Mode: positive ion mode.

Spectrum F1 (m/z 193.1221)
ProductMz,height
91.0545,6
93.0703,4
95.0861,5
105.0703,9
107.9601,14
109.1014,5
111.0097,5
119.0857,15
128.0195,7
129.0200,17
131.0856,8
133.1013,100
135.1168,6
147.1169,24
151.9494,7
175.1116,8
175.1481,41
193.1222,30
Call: Composition C12H17O2+; not identified further. Estimated probability 1.00. tR 10.2 min.
Annotated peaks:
  91.0545: C7H7+ (C5H10O2 lost)
  93.0703: C7H9+ (C5H8O2 lost)
  95.0861: C7H11+ (C5H6O2 lost)
  105.0703: C8H9+ (C4H8O2 lost)
  109.1014: C8H13+ (C4H4O2 lost)
  119.0857: C9H11+ (C3H6O2 lost)
  131.0856: C10H11+ (C2H6O2 lost)
  133.1013: C10H13+ (C2H4O2 lost)
  135.1168: C10H15+ (C2H2O2 lost)
  147.1169: C11H15+ (CH2O2 lost)
  175.1116: C12H15O+ (H2O lost)
  193.1222: precursor

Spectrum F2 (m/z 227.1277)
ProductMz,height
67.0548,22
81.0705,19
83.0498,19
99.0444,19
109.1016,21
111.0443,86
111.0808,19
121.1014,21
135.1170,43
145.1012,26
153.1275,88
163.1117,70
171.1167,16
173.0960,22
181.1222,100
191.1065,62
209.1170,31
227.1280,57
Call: C12H19O4+; most likely C12H18O4 as [M+H]+. No structure assigned. Estimated probability 0.83. tR 9.5 min.
Annotated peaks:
  67.0548: C5H7+ (C7H12O4 lost)
  81.0705: C6H9+ (C6H10O4 lost)
  83.0498: C5H7O+ (C7H12O3 lost)
  99.0444: C5H7O2+ (C7H12O2 lost)
  109.1016: C8H13+ (C4H6O4 lost)
  111.0443: C6H7O2+ (C6H12O2 lost)
  111.0808: C7H11O+ (C5H8O3 lost)
  121.1014: C9H13+ (C3H6O4 lost)
  135.1170: C10H15+ (C2H4O4 lost)
  145.1012: C11H13+ (CH6O4 lost)
  153.1275: C10H17O+ (C2H2O3 lost)
  163.1117: C11H15O+ (CH2O2 + H2O lost)
  173.0960: C12H13O+ (3 H2O lost)
  181.1222: C11H17O2+ (CH2O2 lost)
  191.1065: C12H15O2+ (2 H2O lost)
  209.1170: C12H17O3+ (H2O lost)
  227.1280: precursor

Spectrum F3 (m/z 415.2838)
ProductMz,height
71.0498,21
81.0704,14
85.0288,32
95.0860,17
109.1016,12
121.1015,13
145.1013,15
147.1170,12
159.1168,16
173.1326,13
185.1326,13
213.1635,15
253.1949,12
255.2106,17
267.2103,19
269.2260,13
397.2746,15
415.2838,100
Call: Composition C26H39O4+; not identified further. Estimated probability 1.00. tR 9.7 min.
Annotated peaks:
  71.0498: C4H7O+
  81.0704: C6H9+
  85.0288: C4H5O2+
  95.0860: C7H11+
  109.1016: C8H13+
  121.1015: C9H13+
  145.1013: C11H13+
  147.1170: C11H15+
  159.1168: C12H15+
  173.1326: C13H17+
  185.1326: C14H17+
  213.1635: C16H21+
  253.1949: C19H25+ (C7H14O4 lost)
  255.2106: C19H27+ (C7H12O4 lost)
  397.2746: C26H37O3+ (H2O lost)
  415.2838: precursor

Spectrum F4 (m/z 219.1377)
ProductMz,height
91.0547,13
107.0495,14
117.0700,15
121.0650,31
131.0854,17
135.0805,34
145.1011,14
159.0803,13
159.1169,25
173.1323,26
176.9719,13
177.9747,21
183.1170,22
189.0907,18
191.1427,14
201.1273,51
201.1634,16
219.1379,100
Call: Composition C14H19O2+; not identified further. Estimated probability 1.00. tR 9.6 min.
Annotated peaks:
  91.0547: C7H7+ (C7H12O2 lost)
  107.0495: C7H7O+ (C7H12O lost)
  117.0700: C9H9+ (C5H10O2 lost)
  121.0650: C8H9O+ (C6H10O lost)
  131.0854: C10H11+ (C4H8O2 lost)
  135.0805: C9H11O+ (C5H8O lost)
  145.1011: C11H13+ (C3H6O2 lost)
  159.0803: C11H11O+ (C3H8O lost)
  159.1169: C12H15+ (C2H4O2 lost)
  173.1323: C13H17+ (CH2O2 lost)
  183.1170: C14H15+ (2 H2O lost)
  189.0907: C12H13O2+ (C2H6 lost)
  191.1427: C13H19O+ (CO lost)
  201.1273: C14H17O+ (H2O lost)
  219.1379: precursor

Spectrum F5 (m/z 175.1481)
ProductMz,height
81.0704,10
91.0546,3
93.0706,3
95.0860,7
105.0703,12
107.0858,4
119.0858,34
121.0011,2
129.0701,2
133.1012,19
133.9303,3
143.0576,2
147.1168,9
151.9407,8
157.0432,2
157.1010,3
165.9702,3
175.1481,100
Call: Composition C13H19+; not identified further. Estimated probability 1.00. tR 9.7 min.
Chance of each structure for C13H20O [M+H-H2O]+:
  2,5,5-trimethyl-1,3,6,7-tetrahydronaphthalen-2-ol, CC1(O)CC=C2C(=CCCC2(C)C)C1 12%
  CC1=CC2=CC(O)CC(C)(C)C2CC1 (in silico) 3%
  other 85%
Annotated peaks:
  81.0704: C6H9+ (C7H10 lost)
  91.0546: C7H7+ (C6H12 lost)
  93.0706: C7H9+ (C6H10 lost)
  95.0860: C7H11+ (C6H8 lost)
  105.0703: C8H9+ (C5H10 lost)
  107.0858: C8H11+ (C5H8 lost)
  119.0858: C9H11+ (C4H8 lost)
  133.1012: C10H13+ (C3H6 lost)
  147.1168: C11H15+ (C2H4 lost)
  175.1481: precursor

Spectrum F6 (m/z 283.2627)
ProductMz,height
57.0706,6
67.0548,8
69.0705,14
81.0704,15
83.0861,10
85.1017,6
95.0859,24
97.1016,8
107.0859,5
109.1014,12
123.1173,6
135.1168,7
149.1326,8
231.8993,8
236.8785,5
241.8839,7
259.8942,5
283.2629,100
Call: C18H35O2+; most likely C18H34O2 as [M+H]+. No structure assigned. Estimated probability 0.71. tR 9.9 min.
Annotated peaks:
  57.0706: C4H9+
  67.0548: C5H7+
  69.0705: C5H9+
  81.0704: C6H9+
  83.0861: C6H11+
  85.1017: C6H13+ (C12H22O2 lost)
  95.0859: C7H11+ (C11H24O2 lost)
  97.1016: C7H13+ (C11H22O2 lost)
  107.0859: C8H11+ (C10H24O2 lost)
  109.1014: C8H13+ (C10H22O2 lost)
  123.1173: C9H15+ (C9H20O2 lost)
  135.1168: C10H15+ (C8H20O2 lost)
  149.1326: C11H17+ (C7H18O2 lost)
  283.2629: precursor

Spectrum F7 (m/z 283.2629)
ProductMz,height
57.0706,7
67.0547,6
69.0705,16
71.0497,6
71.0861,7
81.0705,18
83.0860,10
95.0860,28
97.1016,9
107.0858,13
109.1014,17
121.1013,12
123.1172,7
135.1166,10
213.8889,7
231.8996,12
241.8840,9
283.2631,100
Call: Composition C18H35O2+; not identified further. Estimated probability 1.00. tR 10.1 min.
Annotated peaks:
  57.0706: C4H9+
  67.0547: C5H7+
  69.0705: C5H9+
  71.0497: C4H7O+
  71.0861: C5H11+
  81.0705: C6H9+
  83.0860: C6H11+
  95.0860: C7H11+ (C11H24O2 lost)
  97.1016: C7H13+ (C11H22O2 lost)
  107.0858: C8H11+ (C10H24O2 lost)
  109.1014: C8H13+ (C10H22O2 lost)
  121.1013: C9H13+ (C9H22O2 lost)
  123.1172: C9H15+ (C9H20O2 lost)
  135.1166: C10H15+ (C8H20O2 lost)
  283.2631: precursor

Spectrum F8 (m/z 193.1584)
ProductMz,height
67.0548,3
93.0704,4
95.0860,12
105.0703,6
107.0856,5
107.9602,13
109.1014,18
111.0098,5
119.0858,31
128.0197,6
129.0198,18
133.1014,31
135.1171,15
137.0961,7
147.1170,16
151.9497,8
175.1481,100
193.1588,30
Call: Composition C13H21O+; not identified further. Estimated probability 1.00. tR 10.1 min.
Chance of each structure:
  Ionone, CC(=O)C=CC1C(C)=CCCC1(C)C as [M+H]+ 15%
  4-(6,6-dimethyl-2-bicyclo[3.1.1]hept-2-enyl)butan-2-one, CC(=O)CCC1=CCC2CC1C2(C)C as [M+H]+ 3%
  C=C1CCC(O)C(C)(C)C1CCC(C)=O as [M+H-H2O]+ 3%
  other 79%
Annotated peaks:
  95.0860: C7H11+ (C6H10O lost)
  105.0703: C8H9+ (C5H12O lost)
  107.0856: C8H11+ (C5H10O lost)
  109.1014: C8H13+ (C5H8O lost)
  119.0858: C9H11+ (C4H10O lost)
  133.1014: C10H13+ (C3H8O lost)
  135.1171: C10H15+ (C3H6O lost)
  137.0961: C9H13O+ (C4H8 lost)
  147.1170: C11H15+ (C2H6O lost)
  175.1481: C13H19+ (H2O lost)
  193.1588: precursor

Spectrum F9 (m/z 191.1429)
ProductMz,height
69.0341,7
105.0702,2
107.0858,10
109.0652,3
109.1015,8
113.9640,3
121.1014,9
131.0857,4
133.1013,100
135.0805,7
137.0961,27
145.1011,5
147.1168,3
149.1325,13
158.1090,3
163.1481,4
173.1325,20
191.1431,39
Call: Composition C13H19O+; not identified further. Estimated probability 1.00. tR 10.4 min.
Annotated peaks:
  69.0341: C4H5O+ (C9H14 lost)
  107.0858: C8H11+ (C5H8O lost)
  109.1015: C8H13+ (C5H6O lost)
  121.1014: C9H13+ (C4H6O lost)
  131.0857: C10H11+ (C3H8O lost)
  133.1013: C10H13+ (C3H6O lost)
  135.0805: C9H11O+ (C4H8 lost)
  137.0961: C9H13O+ (C4H6 lost)
  145.1011: C11H13+ (C2H6O lost)
  149.1325: C11H17+ (C2H2O lost)
  173.1325: C13H17+ (H2O lost)
  191.1431: precursor

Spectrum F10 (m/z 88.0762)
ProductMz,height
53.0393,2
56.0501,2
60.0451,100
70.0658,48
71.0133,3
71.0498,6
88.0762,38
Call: C4H10NO+; most likely C4H9NO as [M+H]+. No structure assigned. Estimated probability 0.91. tR 9.9 min.
Chance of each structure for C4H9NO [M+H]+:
  N-ethylacetamide, CCNC(C)=O 43%
  3-methylazetidin-2-ol, CC1CNC1O 6%
  1-methylazetidin-2-ol, CN1CCC1O 6%
  2-methylazetidin-2-ol, CC1(O)CCN1 4%
  other 41%
Annotated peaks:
  60.0451: C2H6NO+ (C2H4 lost)
  70.0658: C4H8N+ (H2O lost)
  71.0498: C4H7O+ (NH3 lost)
  88.0762: precursor

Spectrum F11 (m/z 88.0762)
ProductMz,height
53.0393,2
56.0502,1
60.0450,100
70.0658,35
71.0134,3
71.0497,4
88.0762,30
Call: C4H10NO+; most likely C4H9NO as [M+H]+. No structure assigned. Estimated probability 0.90. tR 10.0 min.
Chance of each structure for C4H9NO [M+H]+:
  N-ethylacetamide, CCNC(C)=O 43%
  3-methylazetidin-2-ol, CC1CNC1O 6%
  1-methylazetidin-2-ol, CN1CCC1O 6%
  2-methylazetidin-2-ol, CC1(O)CCN1 4%
  other 41%
Annotated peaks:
  60.0450: C2H6NO+ (C2H4 lost)
  70.0658: C4H8N+ (H2O lost)
  71.0497: C4H7O+ (NH3 lost)
  88.0762: precursor

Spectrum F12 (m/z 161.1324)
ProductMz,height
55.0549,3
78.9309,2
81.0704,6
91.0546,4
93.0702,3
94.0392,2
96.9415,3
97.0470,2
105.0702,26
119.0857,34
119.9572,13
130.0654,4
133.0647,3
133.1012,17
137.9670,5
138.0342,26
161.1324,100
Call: Composition C12H17+; not identified further. Estimated probability 1.00. tR 9.7 min.
Chance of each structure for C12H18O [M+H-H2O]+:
  1-ethenyl-2-methyl-5-prop-1-en-2-ylcyclohex-2-en-1-ol, C=CC1(O)CC(C(=C)C)CC=C1C 12%
  CC1(C)C2CC=C(C3(O)CC3)C1C2 12%
  2-ethenyl-6-ethylidenebicyclo[2.2.2]octan-2-ol, C=CC1(O)CC2CCC1C(=CC)C2 6%
  3-(6,6-dimethyl-2-bicyclo[3.1.1]hept-2-enyl)prop-2-en-1-ol, CC1(C)C2CC=C(C=CCO)C1C2 4%
  other 66%
Annotated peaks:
  55.0549: C4H7+ (C8H10 lost)
  81.0704: C6H9+ (C6H8 lost)
  91.0546: C7H7+ (C5H10 lost)
  93.0702: C7H9+ (C5H8 lost)
  105.0702: C8H9+ (C4H8 lost)
  119.0857: C9H11+ (C3H6 lost)
  133.1012: C10H13+ (C2H4 lost)
  161.1324: precursor

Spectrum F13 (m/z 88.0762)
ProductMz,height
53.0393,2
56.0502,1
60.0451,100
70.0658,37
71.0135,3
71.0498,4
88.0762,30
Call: C4H10NO+; most likely C4H9NO as [M+H]+. No structure assigned. Estimated probability 0.90. tR 10.4 min.
Chance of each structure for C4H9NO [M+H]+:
  N-ethylacetamide, CCNC(C)=O 43%
  3-methylazetidin-2-ol, CC1CNC1O 6%
  1-methylazetidin-2-ol, CN1CCC1O 6%
  2-methylazetidin-2-ol, CC1(O)CCN1 4%
  other 41%
Annotated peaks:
  60.0451: C2H6NO+ (C2H4 lost)
  70.0658: C4H8N+ (H2O lost)
  71.0498: C4H7O+ (NH3 lost)
  88.0762: precursor

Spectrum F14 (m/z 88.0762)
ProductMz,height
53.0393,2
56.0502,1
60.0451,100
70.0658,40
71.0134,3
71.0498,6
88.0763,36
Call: C4H10NO+; most likely C4H9NO as [M+H]+. No structure assigned. Estimated probability 0.90. tR 9.7 min.
Chance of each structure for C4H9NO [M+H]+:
  N-ethylacetamide, CCNC(C)=O 43%
  3-methylazetidin-2-ol, CC1CNC1O 6%
  1-methylazetidin-2-ol, CN1CCC1O 6%
  2-methylazetidin-2-ol, CC1(O)CCN1 4%
  other 41%
Annotated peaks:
  60.0451: C2H6NO+ (C2H4 lost)
  70.0658: C4H8N+ (H2O lost)
  71.0498: C4H7O+ (NH3 lost)
  88.0763: precursor

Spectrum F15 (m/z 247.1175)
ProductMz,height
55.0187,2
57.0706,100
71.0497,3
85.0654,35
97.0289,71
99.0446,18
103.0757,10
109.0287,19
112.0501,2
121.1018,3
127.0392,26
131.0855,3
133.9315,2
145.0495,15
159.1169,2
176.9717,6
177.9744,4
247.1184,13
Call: Composition C11H19O6+; not identified further. Estimated probability 1.00. tR 10.1 min.
Annotated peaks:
  57.0706: C4H9+ (C7H10O6 lost)
  85.0654: C5H9O+ (C6H10O5 lost)
  97.0289: C5H5O2+ (C6H14O4 lost)
  99.0446: C5H7O2+ (C6H12O4 lost)
  103.0757: C5H11O2+ (C6H8O4 lost)
  109.0287: C6H5O2+ (C5H14O4 lost)
  127.0392: C6H7O3+ (C5H12O3 lost)
  145.0495: C6H9O4+ (C5H10O2 lost)
  247.1184: precursor

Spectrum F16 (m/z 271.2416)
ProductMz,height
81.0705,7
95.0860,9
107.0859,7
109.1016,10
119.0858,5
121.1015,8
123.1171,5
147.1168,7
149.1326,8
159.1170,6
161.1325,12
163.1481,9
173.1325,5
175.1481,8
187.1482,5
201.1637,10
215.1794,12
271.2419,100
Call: Composition C20H31+; not identified further. Estimated probability 1.00. tR 10.5 min.
Annotated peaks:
  81.0705: C6H9+ (C14H22 lost)
  95.0860: C7H11+ (C13H20 lost)
  107.0859: C8H11+ (C12H20 lost)
  109.1016: C8H13+ (C12H18 lost)
  119.0858: C9H11+ (C11H20 lost)
  121.1015: C9H13+ (C11H18 lost)
  123.1171: C9H15+ (C11H16 lost)
  147.1168: C11H15+ (C9H16 lost)
  149.1326: C11H17+ (C9H14 lost)
  159.1170: C12H15+ (C8H16 lost)
  161.1325: C12H17+ (C8H14 lost)
  163.1481: C12H19+ (C8H12 lost)
  173.1325: C13H17+ (C7H14 lost)
  175.1481: C13H19+ (C7H12 lost)
  187.1482: C14H19+ (C6H12 lost)
  201.1637: C15H21+ (C5H10 lost)
  215.1794: C16H23+ (C4H8 lost)
  271.2419: precursor

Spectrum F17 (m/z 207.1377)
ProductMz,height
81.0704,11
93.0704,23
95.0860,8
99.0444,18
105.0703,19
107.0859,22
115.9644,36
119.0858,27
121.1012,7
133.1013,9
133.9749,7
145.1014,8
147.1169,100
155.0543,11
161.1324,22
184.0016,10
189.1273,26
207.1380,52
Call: Composition C13H19O2+; not identified further. Estimated probability 0.99. tR 10.0 min.
Annotated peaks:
  81.0704: C6H9+ (C7H10O2 lost)
  93.0704: C7H9+ (C6H10O2 lost)
  95.0860: C7H11+ (C6H8O2 lost)
  99.0444: C5H7O2+ (C8H12 lost)
  105.0703: C8H9+ (C5H10O2 lost)
  107.0859: C8H11+ (C5H8O2 lost)
  119.0858: C9H11+ (C4H8O2 lost)
  121.1012: C9H13+ (C4H6O2 lost)
  133.1013: C10H13+ (C3H6O2 lost)
  145.1014: C11H13+ (C2H6O2 lost)
  147.1169: C11H15+ (C2H4O2 lost)
  161.1324: C12H17+ (CH2O2 lost)
  189.1273: C13H17O+ (H2O lost)
  207.1380: precursor

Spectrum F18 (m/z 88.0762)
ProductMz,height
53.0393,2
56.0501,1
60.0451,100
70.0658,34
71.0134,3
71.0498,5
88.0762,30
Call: C4H10NO+; most likely C4H9NO as [M+H]+. No structure assigned. Estimated probability 0.90. tR 10.2 min.
Chance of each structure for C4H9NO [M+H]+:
  N-ethylacetamide, CCNC(C)=O 43%
  3-methylazetidin-2-ol, CC1CNC1O 6%
  1-methylazetidin-2-ol, CN1CCC1O 6%
  2-methylazetidin-2-ol, CC1(O)CCN1 4%
  other 41%
Annotated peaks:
  60.0451: C2H6NO+ (C2H4 lost)
  70.0658: C4H8N+ (H2O lost)
  71.0498: C4H7O+ (NH3 lost)
  88.0762: precursor

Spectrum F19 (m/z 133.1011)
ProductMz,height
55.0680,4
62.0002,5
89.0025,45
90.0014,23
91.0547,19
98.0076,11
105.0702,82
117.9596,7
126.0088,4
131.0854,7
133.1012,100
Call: Composition C10H13+; not identified further. Estimated probability 1.00. tR 9.7 min.
Annotated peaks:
  91.0547: C7H7+ (C3H6 lost)
  105.0702: C8H9+ (C2H4 lost)
  133.1012: precursor

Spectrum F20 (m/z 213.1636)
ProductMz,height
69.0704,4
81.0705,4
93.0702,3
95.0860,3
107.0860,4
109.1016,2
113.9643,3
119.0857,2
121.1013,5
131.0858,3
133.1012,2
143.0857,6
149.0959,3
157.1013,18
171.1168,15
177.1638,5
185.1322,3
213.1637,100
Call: Composition C16H21+; not identified further. Estimated probability 1.00. tR 9.9 min.
Chance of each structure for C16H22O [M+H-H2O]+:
  1,4a-dimethyl-2,3,4,9,10,10a-hexahydrophenanthren-1-ol, CC1(O)CCCC2(C)c3ccccc3CCC12 6%
  1,1,4a-trimethyl-3,4,9,9a-tetrahydro-2H-fluoren-9-ol, CC1(C)CCCC2(C)c3ccccc3C(O)C12 6%
  2,4a-dimethyl-1,3,4,9,10,10a-hexahydrophenanthren-2-ol, CC1(O)CCC2(C)c3ccccc3CCC2C1 5%
  other 83%
Annotated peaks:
  69.0704: C5H9+ (C11H12 lost)
  81.0705: C6H9+ (C10H12 lost)
  93.0702: C7H9+ (C9H12 lost)
  95.0860: C7H11+ (C9H10 lost)
  107.0860: C8H11+ (C8H10 lost)
  109.1016: C8H13+ (C8H8 lost)
  119.0857: C9H11+ (C7H10 lost)
  121.1013: C9H13+ (C7H8 lost)
  131.0858: C10H11+ (C6H10 lost)
  133.1012: C10H13+ (C6H8 lost)
  143.0857: C11H11+ (C5H10 lost)
  157.1013: C12H13+ (C4H8 lost)
  171.1168: C13H15+ (C3H6 lost)
  185.1322: C14H17+ (C2H4 lost)
  213.1637: precursor

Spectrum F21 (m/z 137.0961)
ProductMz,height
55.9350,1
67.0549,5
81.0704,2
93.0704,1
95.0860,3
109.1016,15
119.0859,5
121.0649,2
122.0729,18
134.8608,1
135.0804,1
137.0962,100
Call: Composition C9H13O+; not identified further. Estimated probability 1.00. tR 10.2 min.
Annotated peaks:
  67.0549: C5H7+ (C4H6O lost)
  81.0704: C6H9+ (C3H4O lost)
  93.0704: C7H9+ (C2H4O lost)
  95.0860: C7H11+ (C2H2O lost)
  109.1016: C8H13+ (CO lost)
  119.0859: C9H11+ (H2O lost)
  121.0649: C8H9O+ (CH4 lost)
  122.0729: C8H10O+•
  137.0962: precursor

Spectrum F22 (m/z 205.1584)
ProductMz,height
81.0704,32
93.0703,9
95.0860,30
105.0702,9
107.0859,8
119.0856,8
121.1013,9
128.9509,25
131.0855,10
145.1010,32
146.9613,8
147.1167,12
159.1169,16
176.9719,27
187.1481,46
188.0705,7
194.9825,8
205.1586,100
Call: Composition C14H21O+; not identified further. Estimated probability 1.00. tR 9.8 min.
Annotated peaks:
  81.0704: C6H9+ (C8H12O lost)
  93.0703: C7H9+ (C7H12O lost)
  95.0860: C7H11+ (C7H10O lost)
  105.0702: C8H9+ (C6H12O lost)
  107.0859: C8H11+ (C6H10O lost)
  119.0856: C9H11+ (C5H10O lost)
  121.1013: C9H13+ (C5H8O lost)
  131.0855: C10H11+ (C4H10O lost)
  145.1010: C11H13+ (C3H8O lost)
  147.1167: C11H15+ (C3H6O lost)
  159.1169: C12H15+ (C2H6O lost)
  187.1481: C14H19+ (H2O lost)
  205.1586: precursor

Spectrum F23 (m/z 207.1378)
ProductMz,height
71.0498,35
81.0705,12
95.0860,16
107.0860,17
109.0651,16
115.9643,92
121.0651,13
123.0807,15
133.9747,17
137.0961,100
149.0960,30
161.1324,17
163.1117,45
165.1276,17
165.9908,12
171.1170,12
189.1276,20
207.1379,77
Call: Composition C13H19O2+; not identified further. Estimated probability 1.00. tR 10.4 min.
Chance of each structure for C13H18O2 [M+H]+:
  CC1=CCC2(O1)C(C)=CC(=O)CC2(C)C 19%
  3,5,5-trimethyl-4-[(E)-3-oxobut-1-enyl]cyclohex-2-en-1-one, CC(=O)C=CC1C(C)=CC(=O)CC1(C)C 12%
  4-Oxo-b-ionone, CC(=O)C=CC1=C(C)C(=O)CCC1(C)C 7%
  other 62%
Annotated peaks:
  71.0498: C4H7O+ (C9H12O lost)
  81.0705: C6H9+ (C7H10O2 lost)
  95.0860: C7H11+ (C6H8O2 lost)
  107.0860: C8H11+ (C5H8O2 lost)
  109.0651: C7H9O+ (C6H10O lost)
  121.0651: C8H9O+ (C5H10O lost)
  123.0807: C8H11O+ (C5H8O lost)
  137.0961: C9H13O+ (C4H6O lost)
  149.0960: C10H13O+ (C3H6O lost)
  161.1324: C12H17+ (CH2O2 lost)
  163.1117: C11H15O+ (C2H4O lost)
  165.1276: C11H17O+ (C2H2O lost)
  171.1170: C13H15+ (2 H2O lost)
  189.1276: C13H17O+ (H2O lost)
  207.1379: precursor

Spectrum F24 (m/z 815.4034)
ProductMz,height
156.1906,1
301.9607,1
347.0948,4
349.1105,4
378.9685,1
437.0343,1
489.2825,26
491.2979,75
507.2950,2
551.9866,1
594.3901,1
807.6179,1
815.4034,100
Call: C38H64NaO17+; most likely C38H64O17 as [M+Na]+. No structure assigned. Likely class: Prenol lipids. Estimated probability 0.98. tR 9.6 min.
Annotated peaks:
  347.0948: C12H20NaO10+
  349.1105: C12H22NaO10+
  489.2825: C26H42NaO7+
  491.2979: C26H44NaO7+
  815.4034: precursor

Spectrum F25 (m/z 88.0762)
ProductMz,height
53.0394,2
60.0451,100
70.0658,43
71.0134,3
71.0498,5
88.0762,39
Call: C4H10NO+; most likely C4H9NO as [M+H]+. No structure assigned. Estimated probability 0.91. tR 9.5 min.
Chance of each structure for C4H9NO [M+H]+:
  N-ethylacetamide, CCNC(C)=O 43%
  3-methylazetidin-2-ol, CC1CNC1O 6%
  1-methylazetidin-2-ol, CN1CCC1O 6%
  2-methylazetidin-2-ol, CC1(O)CCN1 4%
  other 41%
Annotated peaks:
  60.0451: C2H6NO+ (C2H4 lost)
  70.0658: C4H8N+ (H2O lost)
  71.0498: C4H7O+ (NH3 lost)
  88.0762: precursor

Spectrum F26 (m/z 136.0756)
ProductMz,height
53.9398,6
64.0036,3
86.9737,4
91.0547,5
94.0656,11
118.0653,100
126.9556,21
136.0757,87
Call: Composition C8H10NO+; not identified further. Estimated probability 1.00. tR 9.4 min.
Annotated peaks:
  91.0547: C7H7+ (CH3NO lost)
  94.0656: C6H8N+ (C2H2O lost)
  118.0653: C8H8N+ (H2O lost)
  136.0757: precursor

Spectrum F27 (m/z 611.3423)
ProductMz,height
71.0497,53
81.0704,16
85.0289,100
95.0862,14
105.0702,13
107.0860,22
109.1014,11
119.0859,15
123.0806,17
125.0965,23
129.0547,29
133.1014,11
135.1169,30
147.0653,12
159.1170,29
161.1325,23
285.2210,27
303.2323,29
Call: Composition C32H51O11+; not identified further. Estimated probability 1.00. tR 9.9 min.
Chance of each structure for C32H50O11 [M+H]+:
  linifolioside, C=CC1(C)C=C2C(=O)CC3C(C)(C)C(OC4OC(CO)C(O)C(O)C4OC4OC(C)C(O)C(O)C4O)CCC3(C)C2CC1 12%
  other 88%
Annotated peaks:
  71.0497: C4H7O+
  81.0704: C6H9+
  85.0289: C4H5O2+
  95.0862: C7H11+
  105.0702: C8H9+
  107.0860: C8H11+
  109.1014: C8H13+
  119.0859: C9H11+
  123.0806: C8H11O+
  125.0965: C8H13O+
  129.0547: C6H9O3+
  133.1014: C10H13+
  135.1169: C10H15+
  147.0653: C6H11O4+
  159.1170: C12H15+
  161.1325: C12H17+
  285.2210: C20H29O+
  303.2323: C20H31O2+

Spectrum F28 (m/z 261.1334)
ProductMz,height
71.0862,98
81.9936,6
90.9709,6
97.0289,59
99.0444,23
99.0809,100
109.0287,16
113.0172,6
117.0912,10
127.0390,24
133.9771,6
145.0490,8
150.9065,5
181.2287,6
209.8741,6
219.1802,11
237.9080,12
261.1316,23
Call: Composition C12H21O6+; not identified further. Estimated probability 1.00. tR 10.1 min.
Annotated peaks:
  71.0862: C5H11+ (C7H10O6 lost)
  97.0289: C5H5O2+ (C7H16O4 lost)
  99.0444: C5H7O2+ (C7H14O4 lost)
  99.0809: C6H11O+ (C6H10O5 lost)
  109.0287: C6H5O2+ (C6H16O4 lost)
  117.0912: C6H13O2+ (C6H8O4 lost)
  127.0390: C6H7O3+ (C6H14O3 lost)
  145.0490: C6H9O4+ (C6H12O2 lost)
  261.1316: precursor

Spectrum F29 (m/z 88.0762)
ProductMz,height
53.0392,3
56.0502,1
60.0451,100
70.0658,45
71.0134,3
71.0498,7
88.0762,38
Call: C4H10NO+; most likely C4H9NO as [M+H]+. No structure assigned. Estimated probability 0.91. tR 9.3 min.
Chance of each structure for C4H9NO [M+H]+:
  N-ethylacetamide, CCNC(C)=O 43%
  3-methylazetidin-2-ol, CC1CNC1O 6%
  1-methylazetidin-2-ol, CN1CCC1O 6%
  2-methylazetidin-2-ol, CC1(O)CCN1 4%
  other 41%
Annotated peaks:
  60.0451: C2H6NO+ (C2H4 lost)
  70.0658: C4H8N+ (H2O lost)
  71.0498: C4H7O+ (NH3 lost)
  88.0762: precursor

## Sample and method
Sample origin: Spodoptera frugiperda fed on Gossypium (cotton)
Acquired on: Q Exactive
Preparation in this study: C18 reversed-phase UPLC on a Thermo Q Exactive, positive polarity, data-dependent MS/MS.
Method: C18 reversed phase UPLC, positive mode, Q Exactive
Material: larval faeces
Title: Massive Cotton pos gutcontent faeces
